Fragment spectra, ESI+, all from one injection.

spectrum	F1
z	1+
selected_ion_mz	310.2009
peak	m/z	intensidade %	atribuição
1	310.201	28	precursor
2	251.129	6	C14H19O4+ (loss of C3H9N)
3	157.050	5	C7H9O4+ (loss of C10H19N)
4	149.097	8	C10H13O+ (loss of C7H15NO3)
5	131.086	6	C10H11+ (loss of C7H17NO4)
6	121.101	13	C9H13+ (loss of C8H15NO4)
7	107.086	7	C8H11+
8	105.070	6	C8H9+
9	103.039	5	C4H7O3+
10	95.086	5	C7H11+
11	93.070	7	C7H9+
12	86.032	6
13	85.029	100	C4H5O2+
14	81.070	9	C6H9+
-> [M+H]+ of CAR 10:3, C17H27NO4 (rule-based lipid annotation). Elutes at 199 s.

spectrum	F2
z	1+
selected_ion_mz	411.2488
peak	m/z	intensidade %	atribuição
1	286.165	25	C14H24NO5+ (loss of C7H11NO)
2	268.154	51	C14H22NO4+ (loss of C7H13NO2)
3	240.123	14	C12H18NO4+ (loss of C9H17NO2)
4	222.112	18	C12H16NO3+ (loss of C9H19NO3)
5	194.082	12	C10H12NO3+
6	185.137	11
7	184.134	100	C10H18NO2+
8	182.082	18	C9H12NO3+
9	166.086	16	C9H12NO2+
10	164.071	19	C9H10NO2+
11	148.076	9	C9H10NO+
12	140.107	10	C8H14NO+
13	138.092	22	C8H12NO+
14	126.092	9	C7H12NO+
-> Tentative composition C21H35N2O6+. Elutes at 206 s.

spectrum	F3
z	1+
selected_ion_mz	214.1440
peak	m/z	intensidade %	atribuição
1	214.144	41	precursor
2	127.095	6
3	126.092	100	C7H12NO+ (loss of C4H8O2)
4	123.081	34	C8H11O+ (loss of C3H9NO2)
5	121.101	4
6	100.112	6	C6H14N+ (loss of C5H6O3)
7	99.044	5	C5H7O2+ (loss of C6H13NO)
8	97.065	13	C6H9O+ (loss of C5H11NO2)
9	95.086	5	C7H11+ (loss of C4H9NO3)
10	88.076	7	C4H10NO+ (loss of C7H10O2)
11	83.086	20	C6H11+ (loss of C5H9NO3)
12	72.081	4	C4H10N+ (loss of C7H10O3)
13	57.034	4
14	55.055	15	C4H7+ (loss of C7H13NO3)
-> Composition C11H20NO3+; not identified further. Elutes at 206 s.

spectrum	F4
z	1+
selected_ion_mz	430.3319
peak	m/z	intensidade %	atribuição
1	430.332	100	precursor
2	273.221	4	C19H29O+ (loss of C8H15NO2)
3	255.211	4	C19H27+ (loss of C8H17NO3)
4	161.132	2	C12H17+
5	158.964	2
6	156.102	2	C8H14NO2+
7	147.117	2	C11H15+
8	140.107	2	C8H14NO+
9	129.074	2
10	128.071	26	C6H10NO2+
11	126.092	2	C7H12NO+
12	100.076	4	C5H10NO+
13	90.977	2
14	83.049	2	C5H7O+
-> Composition C27H44NO3+; not identified further. Elutes at 210 s.

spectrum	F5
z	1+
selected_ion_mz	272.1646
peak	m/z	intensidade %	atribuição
1	183.081	4
2	168.089	15
3	167.086	100	C13H11+ (loss of C4H11NO2)
4	90.977	5
5	88.076	19	C4H10NO+ (loss of C13H12O)
-> Formula C17H21NO2, ion [M+H]+. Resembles Diphenhydramine-N-oxide (C[N+](C)([O-])CCOC(c1ccccc1)c1ccccc1) but not peak for peak; possibly an isomer. Elutes at 211 s.

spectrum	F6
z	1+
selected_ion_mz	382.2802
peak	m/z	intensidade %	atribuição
1	303.159	5
2	301.145	5
3	226.107	37
4	225.196	10
5	208.097	46
6	175.133	10	C9H19O3+
7	166.087	5	C9H12NO2+
8	117.091	29	C6H13O2+
9	115.076	75	C6H11O2+
10	112.112	16
11	97.065	13	C6H9O+
12	70.066	5
13	59.050	100	C3H7O+
14	57.034	10	C3H5O+
-> Likely formula C18H36O7 ([M+NH4]+, ion C18H40NO7+). Class: Organooxygen compounds. Elutes at 211 s.

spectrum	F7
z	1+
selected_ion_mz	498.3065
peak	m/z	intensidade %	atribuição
1	482.284	32
2	481.280	100	C26H41O8+ (loss of NH3)
3	464.274	20
4	463.269	50	C26H39O7+ (loss of H2O + NH3)
5	427.248	34	C26H35O5+ (loss of H9NO3)
6	409.237	26	C26H33O4+ (loss of H11NO4)
7	363.155	16
8	173.096	18	C12H13O+
9	159.117	17	C12H15+
10	139.076	21	C8H11O2+
11	133.102	19	C10H13+
12	107.086	16	C8H11+
13	99.044	89	C5H7O2+
14	71.049	25	C4H7O+
-> Likely formula C26H40O8 ([M+NH4]+, ion C26H44NO8+). Elutes at 216 s.

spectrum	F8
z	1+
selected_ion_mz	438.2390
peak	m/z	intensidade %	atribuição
1	309.181	6	C16H25N2O4+ (loss of C9H7N)
2	292.174	3
3	291.170	13	C16H23N2O3+ (loss of C9H9NO)
4	224.128	5	C12H18NO3+
5	184.097	4
6	166.087	5	C9H12NO2+
7	131.069	9
8	130.065	100	C9H8N+
9	126.092	12	C7H12NO+
-> Likely formula C25H31N3O4 ([M+H]+, ion C25H32N3O4+). Elutes at 224 s.

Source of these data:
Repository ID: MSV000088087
